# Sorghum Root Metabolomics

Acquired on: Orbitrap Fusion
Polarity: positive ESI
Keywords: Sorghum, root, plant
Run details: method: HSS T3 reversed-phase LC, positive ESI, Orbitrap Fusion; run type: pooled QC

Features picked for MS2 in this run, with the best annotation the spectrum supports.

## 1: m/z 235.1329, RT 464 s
91.0536 <6.0> = C7H7+, 105.0695 <13.2> = C8H9+, 117.0693 <13.7> = C9H9+, 118.0854 <5.3>, 119.0848 <10.8> = C9H11+, 129.0695 <9.2> = C10H9+, 131.0850 <48.3> = C10H11+, 143.0853 <7.9> = C11H11+ (C3H8O3 lost), 145.1009 <35.0> = C11H13+ (C3H6O3 lost), 149.0593 <8.7> = C9H9O2+ (C5H10O lost), 156.0940 <6.8>, 157.1006 <12.6> = C12H13+ (C2H6O3 lost), 159.1163 <35.1> = C12H15+ (C2H4O3 lost), 163.0745 <5.5> = C10H11O2+ (C4H8O lost), 171.1165 <7.1> = C13H15+ (CH2O2 + H2O lost), 173.1320 <45.8> = C13H17+ (CH2O3 lost), 187.1114 <100.0> = C13H15O+ (CH4O2 lost), 205.1220 <30.2> = C13H17O2+ (CH2O lost)
Call: Ion C14H19O3+, likely [M+H]+ of C14H18O3; structure open. Estimated probability 0.74.
Ranked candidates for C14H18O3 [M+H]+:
Pterosin G, Cc1cc2c(c(C)c1CCO)C(=O)C(CO)C2 (9%)
CC1=CC2CC(C)(C)C(O)C2C2=C1COC2=O (4%)
other (87%)

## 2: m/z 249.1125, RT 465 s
105.0693 <13.7> = C8H9+, 114.0992 <2.7>, 117.0692 <8.4> = C9H9+, 119.0858 <6.1> = C9H11+, 129.0696 <5.2> = C10H9+, 130.0771 <16.0> = C10H10+•, 131.0851 <3.3>, 142.0773 <10.9> = C11H10+•, 143.0853 <4.3> = C11H11+, 145.1006 <100.0> = C11H13+, 157.1008 <39.8> = C12H13+ (C2H4O4 lost), 159.0802 <4.5> = C11H11O+ (C3H6O3 lost), 159.1163 <10.1> = C12H15+ (C2H2O4 lost), 185.0957 <24.2> = C13H13O+ (CH2O2 + H2O lost), 187.1114 <6.0> = C13H15O+ (CH2O3 lost), 203.1066 <4.5> = C13H15O2+ (CH2O2 lost), 233.8795 <3.0>
Call: Ion C14H17O4+, likely [M+H]+ of C14H16O4; structure open. Estimated probability 0.72.

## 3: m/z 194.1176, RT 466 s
89.0381 <36.7> = C7H5+, 91.0539 <3.7>, 95.0488 <2.9>, 103.0539 <3.0>, 106.0411 <2.6>, 107.0485 <2.0>, 117.0330 <100.0> = C8H5O+ (C3H11NO lost), 124.0515 <2.1>, 134.0358 <17.3> = C8H6O2+•, 135.0435 <17.8> = C8H7O2+ (C3H9N lost), 145.0280 <75.7>, 149.0593 <51.8> = C9H9O2+ (C2H7N lost), 153.0178 <12.2>, 162.0313 <5.6>, 163.0387 <7.8>, 177.0543 <14.5>
Call: The ion is C11H16NO2+. Estimated probability 0.99.

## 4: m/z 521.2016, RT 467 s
103.0538 <8.4> = C8H7+, 131.0486 <100.0> = C9H7O+, 133.0644 <2.9>, 133.9283 <2.5>, 137.0590 <2.3>, 142.0322 <2.1>, 161.0594 <11.7> = C10H9O2+, 163.0749 <18.0> = C10H11O2+, 175.0746 <2.9>, 187.0743 <2.7>
Call: The ion is C26H33O11+. Estimated probability 1.00.

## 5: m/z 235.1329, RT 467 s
103.0540 <9.6> = C8H7+, 105.0695 <23.0> = C8H9+, 117.0692 <18.5> = C9H9+, 119.0851 <14.6> = C9H11+, 129.0693 <19.9> = C10H9+, 130.0776 <8.5>, 131.0851 <23.8> = C10H11+, 142.0774 <20.9> = C11H10+•, 143.0852 <23.6> = C11H11+ (C3H8O3 lost), 145.1008 <100.0> = C11H13+ (C3H6O3 lost), 147.1166 <9.3> = C11H15+ (C3H4O3 lost), 156.0930 <31.5> = C12H12+•, 157.1009 <49.5> = C12H13+ (C2H6O3 lost), 159.1165 <19.6> = C12H15+ (C2H4O3 lost), 171.1164 <30.9> = C13H15+ (CH2O2 + H2O lost), 173.1319 <18.2> = C13H17+ (CH2O3 lost), 187.1112 <21.1> = C13H15O+ (CH4O2 lost), 205.1213 <8.7> = C13H17O2+ (CH2O lost)
Call: Ion C14H19O3+, likely [M+H]+ of C14H18O3; structure open. Estimated probability 0.76.
Ranked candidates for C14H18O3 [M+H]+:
Pterosin G, Cc1cc2c(c(C)c1CCO)C(=O)C(CO)C2 (9%)
CC1=CC2CC(C)(C)C(O)C2C2=C1COC2=O (4%)
other (87%)

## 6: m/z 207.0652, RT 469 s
91.0538 <100.0> = C7H7+, 118.0408 <15.0> = C8H6O+•, 119.0487 <76.9> = C8H7O+ (C3H4O3 lost), 121.0277 <6.0> = C7H5O2+ (C4H6O2 lost), 132.0201 <16.5>, 135.0437 <9.4> = C8H7O2+ (C3H4O2 lost), 136.0515 <6.6>, 146.0356 <6.7>, 147.0437 <58.2> = C9H7O2+ (C2H4O2 lost), 149.0229 <27.6> = C8H5O3+ (C3H6O lost), 157.0390 <7.6>, 163.0385 <4.8> = C9H7O3+ (C2H4O lost), 164.0464 <15.1> = C9H8O3+•, 174.0307 <5.3>, 175.0388 <9.3> = C10H7O3+ (CH4O lost), 177.0177 <12.0> = C9H5O4+ (C2H6 lost), 179.0700 <11.4> = C10H11O3+ (CO lost), 192.0413 <30.0> = C10H8O4+•
Call: The ion is C11H11O4+. Class: Cinnamic acids and derivatives. Estimated probability 1.00.

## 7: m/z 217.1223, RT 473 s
91.0536 <5.9> = C7H7+, 105.0694 <14.4> = C8H9+, 117.0693 <9.3> = C9H9+, 119.0854 <3.4>, 128.0616 <7.3>, 129.0695 <17.0> = C10H9+ (C4H8O2 lost), 130.0772 <13.0> = C10H10+•, 131.0854 <6.0> = C10H11+ (C4H6O2 lost), 141.0693 <7.1> = C11H9+ (C3H8O2 lost), 142.0773 <13.0> = C11H10+•, 143.0852 <27.1> = C11H11+ (C3H6O2 lost), 145.1008 <100.0> = C11H13+ (C3H4O2 lost), 155.0859 <3.4>, 156.0930 <58.8> = C12H12+•, 157.1007 <23.8> = C12H13+ (C2H4O2 lost), 166.0777 <4.6>, 171.1164 <38.7> = C13H15+ (CH2O2 lost), 181.1002 <4.2> = C14H13+ (2 H2O lost)
Call: The ion is C14H17O2+. Estimated probability 1.00.

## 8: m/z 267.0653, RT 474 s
96.9304 <5.2>, 121.0285 <7.3> = C7H5O2+, 165.0692 <12.7> = C13H9+, 183.0799 <12.1> = C13H11O+ (C3O3 lost), 211.0748 <14.1> = C14H11O2+ (C2O2 lost), 239.0701 <84.0> = C15H11O3+ (CO lost), 267.0650 <100.0> = C16H11O4+ precursor
Call: The ion is C16H11O4+. Estimated probability 1.00.

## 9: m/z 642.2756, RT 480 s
85.0280 <7.9> = C4H5O2+, 121.0642 <5.9> = C8H9O+, 127.0387 <4.4> = C6H7O3+, 145.0490 <4.8> = C6H9O4+, 149.0592 <45.2> = C9H9O2+, 163.0383 <3.2>, 177.0541 <15.7> = C10H9O3+, 181.0855 <100.0> = C10H13O3+, 191.0702 <5.2> = C11H11O3+, 193.0854 <11.7> = C11H13O3+, 207.0654 <2.2>, 209.0804 <94.7> = C11H13O4+, 210.0884 <3.5>
Call: Ion C30H44NO14+, likely [M+NH4]+ of C30H40O14; structure open. Estimated probability 0.99.

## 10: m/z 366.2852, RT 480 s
81.0694 <8.3> = C6H9+, 95.0850 <7.0> = C7H11+, 104.0701 <16.2> = C4H10NO2+, 133.1003 <6.1> = C10H13+, 135.1167 <5.2> = C10H15+, 159.1217 <4.7>, 187.1430 <4.7>, 276.2313 <14.7> = C18H30NO+ (H10O5 lost), 294.2426 <17.8> = C18H32NO2+ (H8O4 lost), 312.2533 <61.6>, 330.2635 <100.0> = C18H36NO4+ (2 H2O lost), 330.3075 <5.2>, 348.2741 <34.6> = C18H38NO5+ (H2O lost), 366.2858 <24.9> = C18H40NO6+ precursor
Call: Ion C18H40NO6+, likely [M+H]+ of C18H39NO6; structure open. Estimated probability 0.94.

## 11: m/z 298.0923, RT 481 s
81.0694 <41.9> = C6H9+, 91.0537 <20.8> = C7H7+, 93.0694 <24.2> = C7H9+, 95.0486 <11.3> = C6H7O+, 109.0643 <100.0> = C7H9O+, 119.0486 <40.3> = C8H7O+, 121.0642 <4.2> = C8H9O+, 137.0592 <87.5> = C8H9O2+, 147.0436 <6.4> = C9H7O2+, 165.0541 <9.0> = C9H9O3+
Call: The ion is C13H16NO7+. Estimated probability 0.99.

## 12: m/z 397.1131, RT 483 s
81.0331 <8.4> = C5H5O+, 85.0279 <14.0> = C4H5O2+, 87.0076 <4.9> = C3H3O3+, 97.0281 <8.0> = C5H5O2+, 99.0436 <3.8>, 103.0537 <25.4> = C8H7+, 105.0179 <5.6> = C3H5O4+, 109.0280 <12.9> = C6H5O2+, 127.0384 <14.1> = C6H7O3+, 131.0487 <99.0> = C9H7O+, 145.0644 <3.7>, 149.0593 <100.0> = C9H9O2+, 159.0281 <13.6> = C6H7O5+, 161.0592 <8.2> = C10H9O2+, 191.0697 <2.8>, 211.0743 <2.8>
Call: The ion is C18H21O10+. Estimated probability 1.00.

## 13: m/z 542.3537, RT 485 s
166.1429 <3.0>, 308.2590 <3.1>, 326.2682 <24.2>, 344.2789 <58.0> = C19H38NO4+, 362.2896 <71.5> = C19H40NO5+, 380.2575 <2.8>, 380.3001 <100.0> = C19H42NO6+, 443.9619 <2.8>, 542.3542 <16.7> = C25H52NO11+ precursor
Call: Ion C25H52NO11+, likely [M+H]+ of C25H51NO11; structure open. Estimated probability 0.93.

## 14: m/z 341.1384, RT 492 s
137.0592 <100.0> = C8H9O2+, 147.0797 <7.3> = C10H11O+, 161.0594 <11.7> = C10H9O2+, 175.0749 <56.0> = C11H11O2+, 187.0750 <12.8> = C12H11O2+, 191.0853 <10.3> = C15H11+, 199.0749 <10.5> = C13H11O2+, 219.0800 <27.7> = C16H11O+, 231.0800 <12.8> = C17H11O+, 236.0833 <6.6>, 247.0750 <12.9> = C17H11O2+ (C3H10O3 lost), 248.0827 <8.1>, 251.1065 <52.3> = C17H15O2+ (C3H6O3 lost), 259.0748 <8.2> = C18H11O2+ (C2H10O3 lost), 277.0854 <7.6> = C18H13O3+ (C2H8O2 lost), 279.1013 <14.5> = C18H15O3+ (C2H6O2 lost), 291.1015 <7.6>, 296.1042 <6.8>
Call: The ion is C20H21O5+. Estimated probability 1.00.
Ranked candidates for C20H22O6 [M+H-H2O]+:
Dehydrodiconiferyl alcohol, COc1cc(C2Oc3c(OC)cc(C=CCO)cc3C2CO)ccc1O (10%)
COc1cc(C2Oc3cc(C=CCO)cc(OC)c3C2CO)ccc1O (3%)
other (87%)

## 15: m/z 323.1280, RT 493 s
137.0592 <46.9> = C8H9O2+, 161.0593 <61.4> = C10H9O2+, 199.0749 <18.4> = C13H11O2+, 202.0776 <9.0>, 203.0853 <40.0> = C16H11+, 220.0875 <11.8> = C16H12O+•, 231.0802 <100.0> = C17H11O+ (C3H8O3 lost), 232.0876 <13.3> = C17H12O+•, 248.0830 <46.3> = C17H12O2+•, 259.0751 <76.8> = C18H11O2+ (C2H8O2 lost), 260.0828 <59.7> = C18H12O2+•, 263.1064 <64.0> = C18H15O2+ (C2H4O2 lost), 276.0780 <60.8> = C18H12O3+•, 277.0859 <13.8>, 291.1016 <90.6>, 292.1088 <12.8> = C19H16O3+•, 293.0809 <18.2>, 308.1039 <17.9> = C19H16O4+•
Call: The ion is C20H19O4+. Estimated probability 1.00.

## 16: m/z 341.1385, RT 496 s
105.0694 <14.0> = C8H9+, 133.0644 <20.8> = C9H9O+, 137.0592 <100.0> = C8H9O2+, 147.0800 <8.8> = C10H11O+, 159.0800 <10.2> = C11H11O+, 161.0593 <35.9> = C10H9O2+, 172.0515 <11.3> = C11H8O2+•, 175.0749 <48.1> = C11H11O2+, 187.0750 <40.8> = C12H11O2+, 191.0851 <10.8> = C15H11+, 219.0801 <30.3> = C16H11O+, 231.0802 <15.1> = C17H11O+, 247.0750 <14.5> = C17H11O2+ (C3H10O3 lost), 248.0829 <10.7> = C17H12O2+•, 251.1065 <44.9> = C17H15O2+ (C3H6O3 lost), 259.0754 <10.6>, 279.1014 <13.2> = C18H15O3+ (C2H6O2 lost), 291.1014 <11.4> = C19H15O3+ (CH6O2 lost)
Call: The ion is C20H21O5+. Estimated probability 1.00.
Ranked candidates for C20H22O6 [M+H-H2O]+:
Dehydrodiconiferyl alcohol, COc1cc(C2Oc3c(OC)cc(C=CCO)cc3C2CO)ccc1O (10%)
COc1cc(C2Oc3cc(C=CCO)cc(OC)c3C2CO)ccc1O (3%)
other (87%)

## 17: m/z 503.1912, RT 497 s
137.0591 <64.6> = C8H9O2+, 161.0592 <10.1> = C10H9O2+, 175.0750 <22.2> = C11H11O2+, 187.0749 <13.9> = C12H11O2+, 199.0746 <6.9> = C13H11O2+, 219.0799 <8.3> = C16H11O+, 231.0805 <5.0> = C17H11O+, 247.0759 <8.3>, 251.1062 <26.2> = C17H15O2+, 255.0650 <100.0> = C15H11O4+, 259.0759 <5.7>, 263.1063 <6.4> = C18H15O2+, 276.0777 <3.2>, 279.1014 <19.1> = C18H15O3+, 291.1013 <18.1> = C19H15O3+, 292.1094 <5.4>, 311.1274 <14.9> = C19H19O4+, 323.1284 <10.3>
Call: The ion is C26H31O10+. Estimated probability 1.00.

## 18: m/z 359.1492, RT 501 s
86.0960 <10.3>, 91.0540 <8.3> = C7H7+, 105.0695 <10.6> = C8H9+, 119.0486 <23.1> = C8H7O+, 133.0646 <11.0> = C9H9O+, 137.0592 <100.0> = C8H9O2+, 147.0435 <11.4> = C9H7O2+, 149.0596 <9.7> = C9H9O2+, 151.0748 <19.7> = C9H11O2+, 161.0592 <29.4> = C10H9O2+, 162.0672 <13.3> = C10H10O2+•, 175.0750 <25.7> = C11H11O2+, 187.0749 <23.8> = C12H11O2+, 193.0851 <9.7> = C11H13O3+, 205.0857 <10.7> = C12H13O3+, 219.0808 <11.5>, 231.0792 <6.9> = C17H11O+, 251.1061 <13.2> = C17H15O2+
Call: Level 4: C20H22O6 | [M+H]+.

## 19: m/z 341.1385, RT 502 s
105.0695 <13.8> = C8H9+, 131.0489 <10.7> = C9H7O+, 133.0645 <24.0> = C9H9O+, 137.0594 <100.0> = C8H9O2+, 147.0439 <11.0> = C9H7O2+, 161.0595 <38.9> = C10H9O2+, 172.0517 <13.2> = C11H8O2+•, 175.0752 <51.6> = C11H11O2+, 187.0752 <47.9> = C12H11O2+, 191.0853 <11.1> = C15H11+, 219.0803 <27.5> = C16H11O+, 231.0805 <14.5> = C17H11O+, 247.0754 <13.4>, 248.0832 <10.3> = C17H12O2+•, 251.1067 <43.8>, 279.1018 <12.8>, 291.1018 <13.2>, 324.0949 <13.4>
Call: The ion is C20H21O5+. Estimated probability 1.00.
Ranked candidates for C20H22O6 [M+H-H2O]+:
Dehydrodiconiferyl alcohol, COc1cc(C2Oc3c(OC)cc(C=CCO)cc3C2CO)ccc1O (9%)
COc1cc(C2Oc3cc(C=CCO)cc(OC)c3C2CO)ccc1O (3%)
other (88%)

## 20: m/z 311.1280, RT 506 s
105.0694 <13.5> = C8H9+, 133.0280 <28.4> = C8H5O2+, 133.0643 <16.4> = C9H9O+, 137.0593 <82.6> = C8H9O2+, 159.0799 <12.6> = C11H11O+, 161.0593 <15.5> = C10H9O2+, 187.0751 <20.2> = C12H11O2+, 191.0851 <52.1> = C15H11+, 218.0723 <14.7> = C16H10O+•, 219.0801 <95.0> = C16H11O+ (C3H8O3 lost), 220.0880 <9.0>, 236.0829 <23.2> = C16H12O2+•, 247.0753 <32.5> = C17H11O2+ (C2H8O2 lost), 251.1065 <100.0> = C17H15O2+ (C2H4O2 lost), 264.0780 <16.1> = C17H12O3+•, 279.1015 <20.2> = C18H15O3+ (CH4O lost), 281.0807 <16.7> = C17H13O4+ (C2H6 lost), 296.1042 <14.9>
Call: The ion is C19H19O4+. Estimated probability 1.00.

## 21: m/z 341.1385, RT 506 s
105.0696 <15.1> = C8H9+, 131.0490 <9.4> = C9H7O+, 133.0646 <26.2> = C9H9O+, 137.0595 <100.0> = C8H9O2+, 159.0803 <9.1> = C11H11O+, 161.0595 <38.5> = C10H9O2+, 172.0517 <10.9> = C11H8O2+•, 175.0751 <49.2> = C11H11O2+, 187.0751 <42.0> = C12H11O2+, 191.0853 <11.5> = C15H11+, 219.0801 <28.8> = C16H11O+, 231.0803 <12.8> = C17H11O+, 247.0752 <13.0> = C17H11O2+ (C3H10O3 lost), 248.0832 <8.8>, 251.1065 <45.3> = C17H15O2+ (C3H6O3 lost), 263.1064 <9.1> = C18H15O2+ (C2H6O3 lost), 279.1016 <17.4>, 291.1015 <11.2>
Call: The ion is C20H21O5+. Estimated probability 1.00.
Ranked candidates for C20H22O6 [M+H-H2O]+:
Dehydrodiconiferyl alcohol, COc1cc(C2Oc3c(OC)cc(C=CCO)cc3C2CO)ccc1O (9%)
COc1cc(C2Oc3cc(C=CCO)cc(OC)c3C2CO)ccc1O (3%)
other (88%)

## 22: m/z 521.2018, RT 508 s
103.0538 <12.8> = C8H7+, 131.0489 <100.0> = C9H7O+, 137.0594 <2.6>, 147.0438 <5.6> = C9H7O2+, 161.0596 <5.4> = C10H9O2+, 163.0752 <23.4> = C10H11O2+, 179.0701 <3.1>
Call: The ion is C26H33O11+. Estimated probability 1.00.

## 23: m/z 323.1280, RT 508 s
105.0695 <13.3> = C8H9+, 133.0642 <20.1> = C9H9O+, 137.0591 <30.9> = C8H9O2+, 161.0592 <60.1> = C10H9O2+, 199.0751 <9.1> = C13H11O2+, 203.0851 <42.6> = C16H11+, 231.0801 <100.0> = C17H11O+ (C3H8O3 lost), 232.0874 <15.9> = C17H12O+•, 248.0828 <44.7> = C17H12O2+•, 259.0752 <70.3> = C18H11O2+ (C2H8O2 lost), 260.0827 <40.9> = C18H12O2+•, 263.1065 <57.5> = C18H15O2+ (C2H4O2 lost), 276.0781 <49.2>, 277.0871 <10.0>, 291.1013 <81.4> = C19H15O3+ (CH4O lost), 293.0796 <13.5> = C18H13O4+ (C2H6 lost), 308.1041 <11.9> = C19H16O4+•, 323.1272 <10.8> = C20H19O4+ precursor
Call: The ion is C20H19O4+. Estimated probability 1.00.

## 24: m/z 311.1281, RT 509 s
107.0487 <10.5> = C7H7O+, 133.0279 <17.2> = C8H5O2+, 133.0642 <8.9> = C9H9O+, 137.0592 <78.1> = C8H9O2+, 159.0799 <10.5> = C11H11O+, 161.0593 <10.1> = C10H9O2+, 187.0750 <23.2> = C12H11O2+, 191.0850 <52.7> = C15H11+, 218.0726 <12.9> = C16H10O+•, 219.0800 <100.0> = C16H11O+ (C3H8O3 lost), 220.0877 <10.5> = C16H12O+•, 236.0830 <23.8> = C16H12O2+•, 247.0750 <28.9> = C17H11O2+ (C2H8O2 lost), 251.1064 <97.1> = C17H15O2+ (C2H4O2 lost), 264.0775 <19.0> = C17H12O3+•, 279.1014 <18.3> = C18H15O3+ (CH4O lost), 281.0807 <24.5> = C17H13O4+ (C2H6 lost), 296.1043 <15.5>
Call: The ion is C19H19O4+. Estimated probability 1.00.

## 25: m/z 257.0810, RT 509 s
157.0644 <10.1> = C11H9O+, 185.0593 <3.8>, 211.0751 <4.4> = C14H11O2+ (CH2O2 lost), 213.0543 <11.6> = C13H9O3+ (C2H4O lost), 229.0856 <8.9> = C14H13O3+ (CO lost), 239.0700 <100.0> = C15H11O3+ (H2O lost), 257.0807 <24.5> = C15H13O4+ precursor
Call: The ion is C15H13O4+. Estimated probability 1.00.

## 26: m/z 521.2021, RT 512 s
103.0538 <12.0> = C8H7+, 131.0488 <100.0> = C9H7O+, 137.0594 <4.2> = C8H9O2+, 147.0438 <4.6> = C9H7O2+, 161.0595 <5.6> = C10H9O2+, 163.0751 <23.1> = C10H11O2+
Call: The ion is C26H33O11+. Estimated probability 1.00.

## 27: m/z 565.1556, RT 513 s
295.0595 <28.3> = C17H11O5+, 307.0597 <22.4> = C18H11O5+, 325.0704 <43.0> = C18H13O6+, 337.0703 <36.9> = C19H13O6+, 349.0704 <39.9>, 361.0698 <12.9>, 379.0809 <100.0>, 391.0806 <29.7>, 397.0910 <25.1> = C21H17O8+, 403.0804 <20.9> = C23H15O7+, 409.0916 <24.3>, 421.0920 <13.4>, 427.0966 <8.8>, 433.0913 <26.0> = C24H17O8+, 445.0922 <14.7>, 451.1019 <14.1> = C24H19O9+, 457.0936 <11.2>, 475.1020 <9.4> = C26H19O9+ (H10O5 lost)
Call: [M+H]+ of Isoschaftoside (C26H28O14); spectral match. O=c1cc(-c2ccc(O)cc2)oc2c(C3OC(CO)C(O)C(O)C3O)c(O)c(C3OCC(O)C(O)C3O)c(O)c12

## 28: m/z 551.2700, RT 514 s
95.0851 <8.4> = C7H11+, 99.0799 <14.2> = C6H11O+, 107.0848 <21.9> = C8H11+, 121.0642 <10.9> = C8H9O+, 121.1007 <18.7> = C9H13+, 123.0799 <10.3> = C8H11O+, 131.0854 <8.1> = C10H11+, 133.1006 <8.9> = C10H13+, 135.0799 <12.8> = C9H11O+, 147.1163 <8.7> = C11H15+, 149.0956 <73.1> = C10H13O+, 149.1320 <18.0> = C11H17+, 151.1115 <19.8> = C10H15O+, 153.0908 <9.6> = C9H13O2+, 163.1475 <36.5> = C12H19+, 173.1321 <32.0> = C13H17+, 191.1426 <100.0> = C13H19O+, 209.1533 <66.4> = C13H21O2+
Call: Ion C25H43O13+, likely [M+H]+ of C25H42O13; structure open. Estimated probability 0.98.

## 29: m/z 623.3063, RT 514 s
81.0329 <10.3> = C5H5O+, 85.0278 <17.0> = C4H5O2+, 99.0433 <12.2> = C5H7O2+, 103.0383 <30.8> = C4H7O3+, 109.0279 <19.7> = C6H5O2+, 121.0279 <11.6> = C7H5O2+, 127.0383 <100.0> = C6H7O3+, 135.9515 <3.6>, 137.0596 <4.8> = C8H9O2+, 145.0493 <6.2> = C6H9O4+, 187.0592 <12.3> = C8H11O5+, 203.1431 <11.1> = C14H19O+, 243.2103 <7.0> = C18H27+, 253.1945 <42.6> = C19H25+, 271.0426 <3.9>, 271.2050 <29.7> = C19H27O+, 299.0908 <34.8> = C17H15O5+, 299.2000 <21.0> = C20H27O2+
Call: The ion is C32H47O12+. Estimated probability 0.95.
